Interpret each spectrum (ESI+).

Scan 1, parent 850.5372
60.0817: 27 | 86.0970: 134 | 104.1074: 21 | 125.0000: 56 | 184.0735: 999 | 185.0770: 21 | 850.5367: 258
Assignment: phosphatidylcholine; PC 42:12; C50H76NO8P; [M+H]+. Retention time: 12.9 min.
Annotated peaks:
- 850.5367 C50H77NO8P+ precursor
- 86.0970 C5H12N+

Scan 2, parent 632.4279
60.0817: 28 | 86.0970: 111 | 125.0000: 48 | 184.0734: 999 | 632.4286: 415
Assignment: Level 4: C33H63NO8P+. Retention time: 13.1 min.
Annotated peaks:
- 632.4286 C33H63NO8P+ precursor
- 86.0970 C5H12N+

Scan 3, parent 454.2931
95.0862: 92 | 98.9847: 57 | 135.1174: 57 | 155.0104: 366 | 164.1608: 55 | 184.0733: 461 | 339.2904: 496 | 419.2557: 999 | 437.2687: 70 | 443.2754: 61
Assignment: Ion formula C21H45NO7P+; adduct and structure open. Estimated probability 0.99. Retention time: 11.9 min.
Annotated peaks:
- 437.2687 C21H42O7P+ (loss of NH3)
- 419.2557 C21H40O6P+ (loss of H2O + NH3)
- 155.0104 C3H8O5P+
- 135.1174 C10H15+
- 98.9847 H4O4P+
- 95.0862 C7H11+

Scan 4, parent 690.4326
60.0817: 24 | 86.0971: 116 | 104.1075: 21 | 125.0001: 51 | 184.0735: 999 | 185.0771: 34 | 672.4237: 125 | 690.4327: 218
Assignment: Level 4: C35H64NO10P | [M+H]+. Retention time: 13.0 min.
Annotated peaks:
- 690.4327 C35H65NO10P+ precursor
- 672.4237 C35H63NO9P+ (loss of H2O)
- 86.0971 C5H12N+

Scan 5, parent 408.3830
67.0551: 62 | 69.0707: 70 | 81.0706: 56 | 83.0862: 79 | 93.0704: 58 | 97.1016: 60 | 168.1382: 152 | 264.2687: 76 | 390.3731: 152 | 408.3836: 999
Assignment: Ion formula C26H50NO2+; adduct and structure open. Estimated probability 1.00. Retention time: 13.1 min.
Annotated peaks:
- 408.3836 C26H50NO2+ precursor
- 390.3731 C26H48NO+ (loss of H2O)
- 264.2687 C18H34N+
- 168.1382 C10H18NO+
- 97.1016 C7H13+
- 93.0704 C7H9+
- 83.0862 C6H11+
- 81.0706 C6H9+
- 69.0707 C5H9+
- 67.0551 C5H7+

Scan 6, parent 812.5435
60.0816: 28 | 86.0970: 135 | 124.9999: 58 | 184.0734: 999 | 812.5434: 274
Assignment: Ion formula C44H79NO10P+; adduct and structure open. Class: Glycerophospholipids. Estimated probability 0.97. Retention time: 13.3 min.
Annotated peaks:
- 812.5434 C44H79NO10P+ precursor
- 86.0970 C5H12N+

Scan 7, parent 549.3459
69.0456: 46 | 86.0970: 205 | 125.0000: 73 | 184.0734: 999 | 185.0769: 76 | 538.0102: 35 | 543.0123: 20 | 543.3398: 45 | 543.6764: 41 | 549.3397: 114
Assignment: No confident match or formula. Retention time: 12.3 min.

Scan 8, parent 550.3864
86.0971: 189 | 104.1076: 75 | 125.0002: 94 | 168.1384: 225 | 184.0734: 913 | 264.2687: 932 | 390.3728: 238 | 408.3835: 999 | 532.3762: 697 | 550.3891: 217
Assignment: [M+H]+ of LPC 20:1, C28H56NO7P (rule-based lipid annotation). Retention time: 12.7 min.
Annotated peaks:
- 550.3891 C28H57NO7P+ precursor
- 532.3762 C28H55NO6P+ (loss of H2O)
- 264.2687 C18H34N+
- 168.1384 C10H18NO+
- 104.1076 C5H14NO+
- 86.0971 C5H12N+

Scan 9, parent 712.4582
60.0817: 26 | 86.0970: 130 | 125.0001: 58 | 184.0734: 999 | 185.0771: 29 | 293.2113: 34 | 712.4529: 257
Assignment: Ion formula C38H67NO9P+; adduct and structure open. Estimated probability 0.96. Retention time: 11.7 min.
Annotated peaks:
- 712.4529 C38H67NO9P+ precursor
- 86.0970 C5H12N+

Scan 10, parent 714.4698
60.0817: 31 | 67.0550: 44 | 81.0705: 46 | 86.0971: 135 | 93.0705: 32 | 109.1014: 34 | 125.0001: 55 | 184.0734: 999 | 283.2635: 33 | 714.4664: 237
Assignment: Ion formula C38H69NO9P+; adduct and structure open. Estimated probability 0.90. Retention time: 12.3 min.
Annotated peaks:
- 714.4664 C38H69NO9P+ precursor
- 86.0971 C5H12N+
- 81.0705 C6H9+
- 67.0550 C5H7+

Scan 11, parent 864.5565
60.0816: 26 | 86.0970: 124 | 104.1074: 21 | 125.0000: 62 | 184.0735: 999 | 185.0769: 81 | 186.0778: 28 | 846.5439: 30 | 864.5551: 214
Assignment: Precursor ion composition C51H79NO8P+; no structure assigned. Retention time: 11.8 min.
Annotated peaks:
- 864.5551 C51H79NO8P+ precursor
- 86.0970 C5H12N+

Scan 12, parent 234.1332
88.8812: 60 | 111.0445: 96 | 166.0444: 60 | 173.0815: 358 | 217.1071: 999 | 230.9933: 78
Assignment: [M+NH4]+ of C10H16O5: Lactone G (AA-DEG), O=C1CCCCC(=O)OCCOCCO1, or an isomer much like it. Estimated probability 0.93. Retention time: 12.4 min.
Annotated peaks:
- 217.1071 C10H17O5+ (loss of NH3)
- 173.0815 C8H13O4+ (loss of C2H7NO)
- 111.0445 C6H7O2+
Ranked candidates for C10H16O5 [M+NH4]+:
- Lactone G (AA-DEG), O=C1CCCCC(=O)OCCOCCO1 (0.45)
- other (0.55)

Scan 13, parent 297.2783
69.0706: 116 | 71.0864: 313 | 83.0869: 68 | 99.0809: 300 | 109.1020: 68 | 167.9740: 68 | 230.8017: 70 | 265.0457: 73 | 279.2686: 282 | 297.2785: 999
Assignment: Ion formula C19H37O2+; adduct and structure open. Estimated probability 0.99. Retention time: 13.0 min.
Annotated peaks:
- 297.2785 C19H37O2+ precursor
- 279.2686 C19H35O+ (loss of H2O)
- 109.1020 C8H13+
- 99.0809 C6H11O+
- 71.0864 C5H11+
- 69.0706 C5H9+
Ranked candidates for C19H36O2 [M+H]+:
- nonadecane-6,8-dione, CCCCCCCCCCCC(=O)CC(=O)CCCCC (0.17)
- other (0.83)

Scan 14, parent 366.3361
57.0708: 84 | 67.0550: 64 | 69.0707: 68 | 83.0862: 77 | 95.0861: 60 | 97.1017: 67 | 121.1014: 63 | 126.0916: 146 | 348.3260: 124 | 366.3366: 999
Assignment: Ion formula C23H44NO2+; adduct and structure open. Estimated probability 0.99. Retention time: 11.3 min.
Annotated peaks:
- 366.3366 C23H44NO2+ precursor
- 126.0916 C7H12NO+
- 121.1014 C9H13+
- 97.1017 C7H13+
- 95.0861 C7H11+
- 83.0862 C6H11+
- 69.0707 C5H9+
- 67.0550 C5H7+
- 57.0708 C4H9+

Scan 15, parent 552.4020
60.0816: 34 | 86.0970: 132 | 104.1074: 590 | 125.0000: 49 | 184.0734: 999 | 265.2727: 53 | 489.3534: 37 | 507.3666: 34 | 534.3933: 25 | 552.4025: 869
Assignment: [M+H]+ of LPC 20:0, C28H58NO7P (rule-based lipid annotation). Retention time: 13.9 min.
Annotated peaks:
- 552.4025 C28H59NO7P+ precursor
- 104.1074 C5H14NO+
- 86.0970 C5H12N+

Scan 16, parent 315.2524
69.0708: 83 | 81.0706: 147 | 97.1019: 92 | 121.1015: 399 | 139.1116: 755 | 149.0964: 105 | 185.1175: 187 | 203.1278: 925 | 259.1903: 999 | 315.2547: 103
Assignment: Level 2: Dibutyl sebacate | C18H34O4 | [M+H]+ | CCCCOC(=O)CCCCCCCCC(=O)OCCCC. Retention time: 11.8 min.
Annotated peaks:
- 315.2547 C18H35O4+ precursor
- 203.1278 C10H19O4+
- 185.1175 C10H17O3+
- 149.0964 C10H13O+
- 139.1116 C9H15O+
- 121.1015 C9H13+
- 97.1019 C7H13+
- 81.0706 C6H9+
- 69.0708 C5H9+

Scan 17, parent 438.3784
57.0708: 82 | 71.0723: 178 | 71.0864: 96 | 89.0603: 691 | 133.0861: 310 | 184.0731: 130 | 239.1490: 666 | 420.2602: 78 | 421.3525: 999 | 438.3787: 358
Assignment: C23H52NO6+; most likely C23H48O6 as [M+NH4]+. No structure assigned. Class: Organooxygen compounds. Estimated probability 0.94. Retention time: 11.8 min.
Annotated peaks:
- 438.3787 C23H52NO6+ precursor
- 421.3525 C23H49O6+ (loss of NH3)
- 239.1490 C10H23O6+
- 71.0864 C5H11+
- 57.0708 C4H9+
Ranked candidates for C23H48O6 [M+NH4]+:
- 2-[2-[2-[2-(2-tridecoxyethoxy)ethoxy]ethoxy]ethoxy]ethanol, CCCCCCCCCCCCCOCCOCCOCCOCCOCCO (0.30)
- other (0.70)

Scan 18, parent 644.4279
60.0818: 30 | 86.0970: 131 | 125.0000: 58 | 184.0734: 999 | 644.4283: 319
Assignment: Level 3: PC 26:3 | C34H62NO8P | [M+H]+. Retention time: 13.1 min.
Annotated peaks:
- 644.4283 C34H63NO8P+ precursor
- 86.0970 C5H12N+

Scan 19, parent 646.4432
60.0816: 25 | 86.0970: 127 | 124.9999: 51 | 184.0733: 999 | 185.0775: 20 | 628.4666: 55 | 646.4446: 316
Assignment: Level 3: PC 26:2 | C34H64NO8P | [M+H]+. Retention time: 13.6 min.
Annotated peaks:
- 646.4446 C34H65NO8P+ precursor
- 86.0970 C5H12N+

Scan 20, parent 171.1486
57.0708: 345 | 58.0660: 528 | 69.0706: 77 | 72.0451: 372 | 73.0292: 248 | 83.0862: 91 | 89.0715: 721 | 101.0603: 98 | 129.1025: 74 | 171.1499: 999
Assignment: C9H19N2O+; most likely C9H18N2O as [M+H]+. No structure assigned. Estimated probability 0.90. Retention time: 13.0 min.
Annotated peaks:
- 171.1499 C9H19N2O+ precursor
- 129.1025 C6H13N2O+ (loss of C3H6)
- 89.0715 C3H9N2O+ (loss of C6H10)
- 83.0862 C6H11+ (loss of C3H8N2O)
- 72.0451 C3H6NO+ (loss of C6H13N)
- 69.0706 C5H9+
- 58.0660 C3H8N+
- 57.0708 C4H9+
Ranked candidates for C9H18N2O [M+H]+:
- 3-Cyclohexyl-1,1-dimethylurea, CN(C)C(=O)NC1CCCCC1 (0.34)
- other (0.66)

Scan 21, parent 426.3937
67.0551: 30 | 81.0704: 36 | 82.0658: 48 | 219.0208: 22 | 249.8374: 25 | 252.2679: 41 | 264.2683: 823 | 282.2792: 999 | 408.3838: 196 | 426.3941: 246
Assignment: Ion formula C26H52NO3+; adduct and structure open. Estimated probability 0.91. Retention time: 13.6 min.
Annotated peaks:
- 426.3941 C26H52NO3+ precursor
- 408.3838 C26H50NO2+ (loss of H2O)
- 282.2792 C18H36NO+
- 82.0658 C5H8N+

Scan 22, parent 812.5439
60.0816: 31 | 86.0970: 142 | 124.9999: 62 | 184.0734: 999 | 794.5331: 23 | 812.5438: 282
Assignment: Ion formula C44H79NO10P+; adduct and structure open. Estimated probability 0.97. Retention time: 13.8 min.
Annotated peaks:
- 812.5438 C44H79NO10P+ precursor
- 86.0970 C5H12N+

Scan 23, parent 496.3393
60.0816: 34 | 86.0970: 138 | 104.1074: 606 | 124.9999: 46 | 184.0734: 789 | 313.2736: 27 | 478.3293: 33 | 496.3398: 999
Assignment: LPC 16:0, C24H50NO7P, [M+H]+; lysophosphatidylcholine by its class-specific fragments. Retention time: 11.4 min.
Annotated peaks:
- 496.3398 C24H51NO7P+ precursor
- 478.3293 C24H49NO6P+ (loss of H2O)
- 104.1074 C5H14NO+
- 86.0970 C5H12N+
- 60.0816 C3H10N+

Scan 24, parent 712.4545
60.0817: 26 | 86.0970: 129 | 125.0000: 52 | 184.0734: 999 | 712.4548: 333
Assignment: Ion formula C38H67NO9P+; adduct and structure open. Estimated probability 0.96. Retention time: 13.5 min.
Annotated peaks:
- 712.4548 C38H67NO9P+ precursor
- 86.0970 C5H12N+

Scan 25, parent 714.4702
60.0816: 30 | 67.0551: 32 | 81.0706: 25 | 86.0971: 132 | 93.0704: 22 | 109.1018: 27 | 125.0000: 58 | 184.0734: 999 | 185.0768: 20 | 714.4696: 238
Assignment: Ion formula C38H69NO9P+; adduct and structure open. Class: Glycerophospholipids. Estimated probability 0.90. Retention time: 12.6 min.
Annotated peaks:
- 714.4696 C38H69NO9P+ precursor
- 86.0971 C5H12N+

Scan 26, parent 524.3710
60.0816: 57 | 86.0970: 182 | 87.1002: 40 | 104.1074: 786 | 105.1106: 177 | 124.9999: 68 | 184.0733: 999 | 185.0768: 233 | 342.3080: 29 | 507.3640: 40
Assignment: Level 3: LPC 18:0 | C26H54NO7P | [M+H]+. Retention time: 12.5 min.
Annotated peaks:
- 104.1074 C5H14NO+
- 86.0970 C5H12N+
- 60.0816 C3H10N+

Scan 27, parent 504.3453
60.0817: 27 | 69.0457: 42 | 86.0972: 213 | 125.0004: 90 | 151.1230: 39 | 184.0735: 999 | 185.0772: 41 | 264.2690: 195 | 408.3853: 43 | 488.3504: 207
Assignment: Ion formula C26H51NO6P+; adduct and structure open. Estimated probability 0.95. Retention time: 12.1 min.
Annotated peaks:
- 408.3853 C26H50NO2+ (loss of HO4P)
- 264.2690 C18H34N+
- 86.0972 C5H12N+
Ranked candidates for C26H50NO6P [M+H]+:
- CCCCCC=CCC=CCCCCCCCC1OCC(COP(=O)([O-])OCC[N+](C)(C)C)O1 (0.07)
- other (0.93)

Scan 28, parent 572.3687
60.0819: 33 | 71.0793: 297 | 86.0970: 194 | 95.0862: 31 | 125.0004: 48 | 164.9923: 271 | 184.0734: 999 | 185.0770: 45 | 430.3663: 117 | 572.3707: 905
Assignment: C30H55NO7P+; most likely C30H54NO7P as [M+H]+. No structure assigned. Estimated probability 0.91. Retention time: 12.7 min.
Annotated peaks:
- 572.3707 C30H55NO7P+ precursor
- 86.0970 C5H12N+

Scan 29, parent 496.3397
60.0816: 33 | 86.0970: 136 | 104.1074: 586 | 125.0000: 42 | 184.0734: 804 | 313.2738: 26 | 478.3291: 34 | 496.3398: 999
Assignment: Fragments are those of a lysophosphatidylcholine. Mass fits LPC 16:0, C24H50NO7P, as [M+H]+. Retention time: 11.7 min.
Annotated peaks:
- 496.3398 C24H51NO7P+ precursor
- 104.1074 C5H14NO+
- 86.0970 C5H12N+
- 60.0816 C3H10N+

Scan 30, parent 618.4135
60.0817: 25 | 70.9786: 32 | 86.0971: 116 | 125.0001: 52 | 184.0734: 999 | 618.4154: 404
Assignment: Level 3: PC 24:2 | C32H60NO8P | [M+H]+. Sum composition; the individual chains are not resolved. Retention time: 12.6 min.
Annotated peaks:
- 618.4154 C32H61NO8P+ precursor
- 86.0971 C5H12N+

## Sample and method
Instrument: Q Exactive
Sample: run type: standard; material: lipid standard mix; method: reverse phase LC, Q Exactive, positive mode
Study: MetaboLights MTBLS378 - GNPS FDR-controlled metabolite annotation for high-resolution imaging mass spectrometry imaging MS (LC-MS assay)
